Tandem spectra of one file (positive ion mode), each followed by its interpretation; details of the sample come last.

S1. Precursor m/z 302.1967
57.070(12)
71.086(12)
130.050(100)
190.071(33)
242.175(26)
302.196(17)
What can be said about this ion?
C15H28NO5+; most likely C15H27NO5 as [M+H]+. No structure assigned. Confidence 0.98. Elutes at 585 s.
Peaks: m/z 302.196 precursor; m/z 242.175 C13H24NO3+ loss of C2H4O2; m/z 190.071 C7H12NO5+; m/z 130.050 C5H8NO3+; m/z 71.086 C5H11+; m/z 57.070 C4H9+

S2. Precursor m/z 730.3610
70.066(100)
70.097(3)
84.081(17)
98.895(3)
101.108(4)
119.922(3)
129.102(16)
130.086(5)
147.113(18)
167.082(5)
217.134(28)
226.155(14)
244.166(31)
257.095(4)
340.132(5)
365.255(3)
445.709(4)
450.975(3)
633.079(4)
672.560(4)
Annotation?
C35H52N7O8S+; most likely C35H51N7O8S as [M+H]+. No structure assigned. Confidence 0.98. Elutes at 301 s.
Peaks: m/z 340.132 C15H22N3O4S+; m/z 257.095 C11H17N2O3S+; m/z 244.166 C11H22N3O3+; m/z 226.155 C11H20N3O2+; m/z 217.134 C13H17N2O+; m/z 167.082 C8H11N2O2+; m/z 147.113 C6H15N2O2+; m/z 130.086 C6H12NO2+; m/z 129.102 C6H13N2O+; m/z 84.081 C5H10N+; m/z 70.066 C4H8N+
Possible structures for C35H51N7O8S [M+H]+ (probability): CSCCC(NC(=O)C1CCC(=O)N1)C(=O)N1CCCC1C(=O)NC(Cc1ccccc1)C(=O)N1CCCC1C(=O)NC(CCCCN)C(=O)O (in silico): 0.23; none of these: 0.77

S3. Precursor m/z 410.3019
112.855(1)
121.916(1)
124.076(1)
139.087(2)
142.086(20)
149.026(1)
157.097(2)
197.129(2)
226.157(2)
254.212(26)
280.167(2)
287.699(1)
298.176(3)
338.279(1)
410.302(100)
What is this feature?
C22H40N3O4+; most likely C22H39N3O4 as [M+H]+. No structure assigned. Confidence 0.95. Elutes at 442 s.
Peaks: m/z 410.302 precursor; m/z 298.176 C14H24N3O4+; m/z 254.212 C15H28NO2+; m/z 197.129 C10H17N2O2+; m/z 157.097 C7H13N2O2+; m/z 142.086 C7H12NO2+; m/z 139.087 C7H11N2O+; m/z 124.076 C7H10NO+

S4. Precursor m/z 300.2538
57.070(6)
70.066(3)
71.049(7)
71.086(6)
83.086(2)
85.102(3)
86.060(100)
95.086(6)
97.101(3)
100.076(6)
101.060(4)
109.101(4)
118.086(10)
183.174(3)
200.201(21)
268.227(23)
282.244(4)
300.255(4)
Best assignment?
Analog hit: GABA-C12:0 | CCCCCCCCCCCC(=O)NCCCC(=O)O | [M+H]+ | delta +14.0157 | +CH2. Likely C17H33NO3, observed as [M+H]+. The scaffold is a hypothesis. Elutes at 669 s.
Peaks: m/z 300.255 precursor; m/z 183.174 C12H23O+; m/z 118.086 C5H12NO2+; m/z 109.101 C8H13+; m/z 101.060 C5H9O2+; m/z 100.076 C5H10NO+; m/z 97.101 C7H13+; m/z 95.086 C7H11+; m/z 86.060 C4H8NO+; m/z 85.102 C6H13+; m/z 83.086 C6H11+; m/z 71.086 C5H11+; m/z 57.070 C4H9+

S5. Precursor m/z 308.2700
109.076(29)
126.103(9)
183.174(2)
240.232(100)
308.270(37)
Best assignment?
C18H34N3O+; most likely C18H33N3O as [M+H]+. No structure assigned. Class: Fatty Acyls. Confidence 0.99. Elutes at 670 s.
Peaks: m/z 308.270 precursor; m/z 240.232 C15H30NO+ loss of C3H4N2; m/z 126.103 C6H12N3+; m/z 109.076 C6H9N2+
Possible structures for C18H33N3O [M+H]+ (probability): CCCCCCCCCCCC(=O)NCCCn1cccn1 (in silico): 0.15; N-(3-imidazol-1-ylpropyl)dodecanamide, CCCCCCCCCCCC(=O)NCCCn1ccnc1: 0.03; none of these: 0.82

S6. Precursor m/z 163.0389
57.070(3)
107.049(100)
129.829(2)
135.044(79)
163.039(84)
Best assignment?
C9H7O3+; most likely C9H6O3 as [M+H]+. No structure assigned. Confidence 0.95. Elutes at 406 s.
Peaks: m/z 163.039 precursor; m/z 135.044 C8H7O2+ loss of CO; m/z 107.049 C7H7O+ loss of C2O2
Possible structures for C9H6O3 [M+H]+ (probability): 3-hydroxycumarine, O=c1oc2ccccc2cc1O: 0.14; 3-methyl-1-benzofuran-4,5-dione, Cc1coc2c1C(=O)C(=O)C=C2: 0.04; 3-Methylphthalic anhydride, Cc1cccc2c1C(=O)OC2=O: 0.04; none of these: 0.78

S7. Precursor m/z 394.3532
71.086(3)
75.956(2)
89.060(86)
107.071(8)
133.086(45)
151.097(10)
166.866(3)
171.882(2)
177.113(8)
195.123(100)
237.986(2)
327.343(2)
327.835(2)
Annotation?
C21H48NO5+; most likely C21H44O5 as [M+NH4]+. No structure assigned. Class: Organooxygen compounds. Confidence 0.98. Elutes at 701 s.
Peaks: m/z 195.123 C8H19O5+; m/z 151.097 C6H15O4+; m/z 107.071 C4H11O3+
Possible structures for C21H44O5 [M+NH4]+ (probability): 2-[2-[2-(2-tridecoxyethoxy)ethoxy]ethoxy]ethanol, CCCCCCCCCCCCCOCCOCCOCCOCCO: 0.13; 2-[2-[2-(2-tridecan-7-yloxyethoxy)ethoxy]ethoxy]ethanol, CCCCCCC(CCCCCC)OCCOCCOCCOCCO: 0.06; CCCCCCCCCCCC(C)OCCOCCOCCOCCO (in silico): 0.04; none of these: 0.77

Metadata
Organism: Eggerthella sp
Instrument: Q Exactive
Study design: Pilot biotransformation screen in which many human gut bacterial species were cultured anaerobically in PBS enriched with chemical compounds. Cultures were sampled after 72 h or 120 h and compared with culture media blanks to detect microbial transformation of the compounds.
Run details: extract: methanol-water 1:1; method: reverse phase C18, positive mode, Q Exactive; time: 72 h; material: bacterial culture; medium: PBS 1x enriched with chemical compounds; setting: anaerobic
Study: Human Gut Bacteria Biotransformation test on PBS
